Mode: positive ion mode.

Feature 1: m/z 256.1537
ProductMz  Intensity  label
163.075  100  C10H11O2+ (loss of C3H11NO2)
105.033  62  C7H5O+
228.085  11
239.127  1
Annotation?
Ion C13H22NO4+, likely [M+NH4]+ of C13H18O4; structure open. Class: Benzene and substituted derivatives. Retention 3.4 min.
Structure candidates for C13H18O4 [M+NH4]+, most likely first: 2-(2-hydroxypropoxy)propyl benzoate, CC(O)COC(C)COC(=O)c1ccccc1: 6%; 1-(1-hydroxypropan-2-yloxy)propan-2-yl benzoate, CC(CO)OCC(C)OC(=O)c1ccccc1: 4%; none of these: 90%

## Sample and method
Organism or sample type: Homo sapiens
Acquired on: Q Exactive
Preparation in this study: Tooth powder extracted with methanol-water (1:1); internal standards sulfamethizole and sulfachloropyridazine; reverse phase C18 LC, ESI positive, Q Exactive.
Material: tooth powder
Clinical group: no disease reported
Extract: methanol-water (1:1)
Method: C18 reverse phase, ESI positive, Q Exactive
Title: phase2 1000 teeth
Tags: Teeth, Stains
MassIVE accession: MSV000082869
